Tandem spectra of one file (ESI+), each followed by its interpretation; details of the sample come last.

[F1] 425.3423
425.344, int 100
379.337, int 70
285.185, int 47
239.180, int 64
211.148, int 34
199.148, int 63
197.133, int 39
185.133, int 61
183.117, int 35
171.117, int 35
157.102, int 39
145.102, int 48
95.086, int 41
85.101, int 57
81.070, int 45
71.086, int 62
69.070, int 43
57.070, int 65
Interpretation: Composition C29H45O2+; not identified further. Retention 7.8 min.

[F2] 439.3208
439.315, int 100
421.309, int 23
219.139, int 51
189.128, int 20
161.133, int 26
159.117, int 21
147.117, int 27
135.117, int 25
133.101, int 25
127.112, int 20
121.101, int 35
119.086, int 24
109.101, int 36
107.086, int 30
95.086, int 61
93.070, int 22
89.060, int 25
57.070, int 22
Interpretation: Unassigned. Retention 7.8 min.

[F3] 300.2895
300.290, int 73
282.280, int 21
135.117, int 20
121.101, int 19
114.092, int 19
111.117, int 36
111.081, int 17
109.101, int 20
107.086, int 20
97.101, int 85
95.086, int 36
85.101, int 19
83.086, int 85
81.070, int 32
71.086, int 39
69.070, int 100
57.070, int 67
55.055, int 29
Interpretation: Composition C18H38NO2+; not identified further. Likely class: Fatty Acyls. Retention 7.8 min.

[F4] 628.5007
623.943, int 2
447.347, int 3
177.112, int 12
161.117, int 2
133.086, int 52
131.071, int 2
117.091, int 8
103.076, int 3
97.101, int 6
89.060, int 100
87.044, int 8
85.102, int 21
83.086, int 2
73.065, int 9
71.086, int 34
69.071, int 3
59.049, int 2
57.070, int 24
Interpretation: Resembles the [M+NH4]+ spectrum of Polidocanol (CCCCCCCCCCCCOCCOCCOCCOCCOCCOCCOCCOCCOCCO, m/z 600.4681); the precursor differs by +C2H4. Ion C32H70NO10+, neutral C32H66O10. Probably C2H4 more (chain two carbons longer, or two methyls); the site is not known. The link is tentative. Retention 7.8 min.

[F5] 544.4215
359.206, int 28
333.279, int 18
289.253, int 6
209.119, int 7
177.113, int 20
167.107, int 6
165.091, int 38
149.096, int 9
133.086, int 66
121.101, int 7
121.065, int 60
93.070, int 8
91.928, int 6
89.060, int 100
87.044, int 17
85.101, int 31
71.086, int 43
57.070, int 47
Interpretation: C30H58NO7+; most likely C30H54O7 as [M+NH4]+. No structure assigned. Likely class: Benzene and substituted derivatives. Retention 7.8 min.

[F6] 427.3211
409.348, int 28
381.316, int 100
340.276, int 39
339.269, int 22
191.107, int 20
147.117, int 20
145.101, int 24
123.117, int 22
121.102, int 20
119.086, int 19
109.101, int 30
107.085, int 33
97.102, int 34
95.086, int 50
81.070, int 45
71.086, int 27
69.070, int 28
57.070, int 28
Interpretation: Unknown. Retention 7.9 min.

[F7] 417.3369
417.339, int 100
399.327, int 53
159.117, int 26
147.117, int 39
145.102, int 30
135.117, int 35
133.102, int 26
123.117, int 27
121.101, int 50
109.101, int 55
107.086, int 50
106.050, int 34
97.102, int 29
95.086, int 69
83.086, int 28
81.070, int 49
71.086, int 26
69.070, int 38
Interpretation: Composition C27H45O3+; not identified further. Retention 8.0 min.

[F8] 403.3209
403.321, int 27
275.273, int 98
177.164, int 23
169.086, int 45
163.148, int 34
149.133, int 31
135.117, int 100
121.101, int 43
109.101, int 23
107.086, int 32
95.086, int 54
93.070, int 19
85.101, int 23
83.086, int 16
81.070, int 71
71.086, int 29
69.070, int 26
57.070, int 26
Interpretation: Composition C26H43O3+; not identified further. Retention 8.0 min.

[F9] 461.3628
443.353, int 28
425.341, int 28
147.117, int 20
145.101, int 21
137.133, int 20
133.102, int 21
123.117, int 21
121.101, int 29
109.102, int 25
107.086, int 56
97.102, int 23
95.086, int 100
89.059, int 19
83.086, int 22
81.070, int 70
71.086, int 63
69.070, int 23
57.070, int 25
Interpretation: Composition C29H49O4+; not identified further. Retention 8.1 min.

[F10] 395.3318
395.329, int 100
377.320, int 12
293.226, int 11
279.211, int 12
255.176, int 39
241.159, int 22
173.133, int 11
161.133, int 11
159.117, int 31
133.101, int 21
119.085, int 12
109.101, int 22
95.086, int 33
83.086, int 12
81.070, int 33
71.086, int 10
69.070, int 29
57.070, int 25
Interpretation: No annotation. Retention 8.2 min.

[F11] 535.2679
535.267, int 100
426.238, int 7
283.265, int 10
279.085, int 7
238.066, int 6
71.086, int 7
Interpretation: No annotation. Retention 8.2 min.

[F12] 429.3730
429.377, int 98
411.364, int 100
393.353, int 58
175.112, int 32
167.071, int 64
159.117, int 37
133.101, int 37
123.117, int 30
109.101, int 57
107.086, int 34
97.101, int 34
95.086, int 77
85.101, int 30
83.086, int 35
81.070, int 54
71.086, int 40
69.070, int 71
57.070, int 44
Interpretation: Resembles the [M+H-H2O]+ spectrum of cholestan-6-oxo-3,5-diol (LMST01010126) (CC(C)CCCC(C)C1CCC2C3CC(=O)C4(O)CC(O)CCC4(C)C3CCC12C, m/z 401.3414); the precursor differs by +C2H4. Ion formula C29H49O2+. The scaffold is a hypothesis. Retention 8.2 min.

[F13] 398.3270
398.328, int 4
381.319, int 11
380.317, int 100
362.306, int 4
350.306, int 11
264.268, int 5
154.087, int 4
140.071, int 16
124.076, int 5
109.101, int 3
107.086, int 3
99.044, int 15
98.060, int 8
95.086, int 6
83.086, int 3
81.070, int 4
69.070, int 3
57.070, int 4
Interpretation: Composition C23H44NO4+; not identified further. Retention 8.2 min.

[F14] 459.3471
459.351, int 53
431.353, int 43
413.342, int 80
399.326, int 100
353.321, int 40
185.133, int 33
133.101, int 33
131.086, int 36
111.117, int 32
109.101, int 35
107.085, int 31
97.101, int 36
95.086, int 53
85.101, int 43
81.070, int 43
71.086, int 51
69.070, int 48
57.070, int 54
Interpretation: Unknown. Retention 8.2 min.

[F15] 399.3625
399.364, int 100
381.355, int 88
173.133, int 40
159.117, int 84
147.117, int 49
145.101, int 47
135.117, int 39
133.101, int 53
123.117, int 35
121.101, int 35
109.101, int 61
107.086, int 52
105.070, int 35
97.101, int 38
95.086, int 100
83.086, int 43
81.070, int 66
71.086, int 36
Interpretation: Composition C28H47O+; not identified further. Likely class: Steroids and steroid derivatives. Retention 8.3 min.

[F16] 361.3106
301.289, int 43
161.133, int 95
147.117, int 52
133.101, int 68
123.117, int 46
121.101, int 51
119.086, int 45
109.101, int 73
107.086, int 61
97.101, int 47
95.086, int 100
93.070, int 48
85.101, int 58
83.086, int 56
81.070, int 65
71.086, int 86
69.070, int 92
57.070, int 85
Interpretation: Best ion formula, uncertain: C24H41O2+. Retention 8.3 min.

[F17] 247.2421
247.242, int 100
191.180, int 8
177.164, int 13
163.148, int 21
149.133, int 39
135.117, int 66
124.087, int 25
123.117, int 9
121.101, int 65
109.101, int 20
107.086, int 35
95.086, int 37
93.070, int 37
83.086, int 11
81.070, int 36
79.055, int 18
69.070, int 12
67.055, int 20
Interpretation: Composition C18H31+; not identified further. Retention 8.3 min.

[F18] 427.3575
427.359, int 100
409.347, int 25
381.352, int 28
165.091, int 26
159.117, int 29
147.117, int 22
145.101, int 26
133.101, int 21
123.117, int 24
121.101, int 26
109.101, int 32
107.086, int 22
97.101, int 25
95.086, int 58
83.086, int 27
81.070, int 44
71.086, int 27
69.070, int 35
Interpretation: Composition C29H47O2+; not identified further. Likely class: Steroids and steroid derivatives. Retention 8.3 min.

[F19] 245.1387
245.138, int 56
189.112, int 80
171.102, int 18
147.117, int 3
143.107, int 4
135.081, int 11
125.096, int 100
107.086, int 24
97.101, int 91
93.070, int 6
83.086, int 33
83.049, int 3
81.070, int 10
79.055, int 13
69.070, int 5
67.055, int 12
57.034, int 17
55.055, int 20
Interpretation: Composition C12H21O5+; not identified further. Retention 8.4 min.

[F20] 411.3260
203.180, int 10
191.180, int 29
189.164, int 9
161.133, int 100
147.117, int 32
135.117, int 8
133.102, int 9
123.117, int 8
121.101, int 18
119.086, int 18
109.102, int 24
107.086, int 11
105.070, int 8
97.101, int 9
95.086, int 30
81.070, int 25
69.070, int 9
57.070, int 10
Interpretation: Best ion formula, uncertain: C28H43O2+. Retention 8.4 min.

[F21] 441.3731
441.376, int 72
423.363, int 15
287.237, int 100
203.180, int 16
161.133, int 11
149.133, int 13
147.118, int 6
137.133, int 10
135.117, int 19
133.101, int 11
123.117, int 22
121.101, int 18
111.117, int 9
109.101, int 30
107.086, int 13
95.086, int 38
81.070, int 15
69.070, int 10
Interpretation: Not annotated. Retention 8.5 min.

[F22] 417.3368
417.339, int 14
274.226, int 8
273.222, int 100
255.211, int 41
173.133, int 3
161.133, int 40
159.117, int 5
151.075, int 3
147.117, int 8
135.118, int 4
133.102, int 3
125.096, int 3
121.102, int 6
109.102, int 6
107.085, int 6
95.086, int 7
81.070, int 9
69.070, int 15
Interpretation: Tigogenin, C27H44O3, [M+H]+, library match (level 2). SMILES CC1CCC2(OC1)OC1CC3C4CCC5CC(O)CCC5(C)C4CCC3(C)C1C2C. Class: Lipids and lipid-like molecules / Prenol lipids. Retention 8.5 min.

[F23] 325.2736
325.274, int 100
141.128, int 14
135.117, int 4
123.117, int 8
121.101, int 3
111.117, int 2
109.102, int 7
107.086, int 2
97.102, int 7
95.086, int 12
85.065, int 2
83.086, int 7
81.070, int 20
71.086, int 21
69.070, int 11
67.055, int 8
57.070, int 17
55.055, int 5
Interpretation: Composition C20H37O3+; not identified further. Retention 8.5 min.

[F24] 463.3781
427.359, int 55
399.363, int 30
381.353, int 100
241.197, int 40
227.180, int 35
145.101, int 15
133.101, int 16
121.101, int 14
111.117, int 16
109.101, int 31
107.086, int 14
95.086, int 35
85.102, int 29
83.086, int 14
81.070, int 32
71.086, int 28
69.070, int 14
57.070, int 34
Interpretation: C29H51O4+; most likely C29H50O4 as [M+H]+. No structure assigned. Retention 8.8 min.
Ranked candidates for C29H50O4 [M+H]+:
  CCC(CCC(C)C1CCC2C3COC(=O)C4CC(O)C(O)CC4(C)C3CCC12C)C(C)C, p=0.06
  CC(C)C(C)C(C)CC(C)(O)C1=CCC2C3CC(O)C4(O)CC(O)CCC4(C)C3CCC12C, p=0.04
  other, p=0.90

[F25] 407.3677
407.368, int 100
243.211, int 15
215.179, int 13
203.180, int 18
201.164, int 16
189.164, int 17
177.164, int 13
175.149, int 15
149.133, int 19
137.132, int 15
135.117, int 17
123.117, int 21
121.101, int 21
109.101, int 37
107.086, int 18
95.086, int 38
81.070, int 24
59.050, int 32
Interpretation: Composition C30H47+; not identified further. Retention 9.0 min.

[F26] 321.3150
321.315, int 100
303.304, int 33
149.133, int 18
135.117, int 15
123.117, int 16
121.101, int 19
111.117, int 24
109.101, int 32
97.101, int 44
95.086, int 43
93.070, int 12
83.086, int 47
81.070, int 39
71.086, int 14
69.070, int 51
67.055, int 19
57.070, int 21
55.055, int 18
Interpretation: Composition C22H41O+; not identified further. Likely class: Fatty Acyls. Retention 9.1 min.

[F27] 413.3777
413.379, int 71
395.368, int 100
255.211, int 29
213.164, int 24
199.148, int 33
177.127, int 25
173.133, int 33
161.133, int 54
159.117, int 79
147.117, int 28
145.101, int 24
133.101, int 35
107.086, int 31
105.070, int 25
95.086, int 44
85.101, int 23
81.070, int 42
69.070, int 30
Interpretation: Level 3: related to the [M+H-H2O]+ ion of 7alpha-Hydroxycholesterol, CC(C)CCCC(C)C1CCC2C3C(O)C=C4CC(O)CCC4(C)C3CCC12C, with +C2H4 (+28.0313 Da). Ion formula C29H49O+. Retention 9.1 min.

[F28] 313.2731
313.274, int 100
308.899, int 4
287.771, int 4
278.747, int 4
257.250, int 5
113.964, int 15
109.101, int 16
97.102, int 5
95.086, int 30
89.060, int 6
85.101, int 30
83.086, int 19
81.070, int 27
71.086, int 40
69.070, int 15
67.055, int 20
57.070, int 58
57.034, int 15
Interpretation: Composition C19H37O3+; not identified further. Likely class: Glycerolipids. Retention 9.1 min.

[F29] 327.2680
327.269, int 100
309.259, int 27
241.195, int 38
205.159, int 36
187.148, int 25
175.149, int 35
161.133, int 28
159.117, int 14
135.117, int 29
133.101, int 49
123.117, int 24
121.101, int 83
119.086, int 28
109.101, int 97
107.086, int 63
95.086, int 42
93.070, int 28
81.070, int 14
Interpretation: Composition C23H35O+; not identified further. Retention 9.1 min.

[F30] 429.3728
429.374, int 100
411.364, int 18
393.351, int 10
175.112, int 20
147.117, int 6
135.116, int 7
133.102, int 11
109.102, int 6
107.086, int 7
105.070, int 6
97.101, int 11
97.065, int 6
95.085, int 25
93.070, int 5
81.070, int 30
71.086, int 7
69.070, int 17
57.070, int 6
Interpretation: C29H49O2+; most likely C29H48O2 as [M+H]+. No structure assigned. Likely class: Steroids and steroid derivatives. Retention 9.2 min.
Ranked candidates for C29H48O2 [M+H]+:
  CCC(CCC(C)C1CCC2C3C(=O)C=C4CC(O)CCC4(C)C3CCC12C)C(C)C, p=0.46
  Stigmastane-3,6-dione, CCC(CCC(C)C1CCC2C3CC(=O)C4CC(=O)CCC4(C)C3CCC12C)C(C)C, p=0.08
  CCC(CCC(C)C1CCC2C3C(C=O)=C4CC(O)CCC4(C)C3CCC12C)C(C)C, p=0.04
  CCC(CCC(C)C1CCC2C3C(=O)C(=O)C4CCCCC4(C)C3CCC12C)C(C)C, p=0.03
  other, p=0.39

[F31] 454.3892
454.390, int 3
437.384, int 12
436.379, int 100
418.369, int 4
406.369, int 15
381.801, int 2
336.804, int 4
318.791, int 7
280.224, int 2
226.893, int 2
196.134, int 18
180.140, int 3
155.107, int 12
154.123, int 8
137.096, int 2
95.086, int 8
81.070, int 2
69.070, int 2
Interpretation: Composition C27H52NO4+; not identified further. Retention 9.3 min.

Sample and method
Source: Homo sapiens
MS platform: Q Exactive
Study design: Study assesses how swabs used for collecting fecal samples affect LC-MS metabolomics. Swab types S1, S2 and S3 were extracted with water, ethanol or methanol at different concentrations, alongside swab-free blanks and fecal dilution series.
Material: feces
Method: C18 RP-UHPLC Q Exactive positive
Swab type: S3
Extract: 50% ethanol
Study: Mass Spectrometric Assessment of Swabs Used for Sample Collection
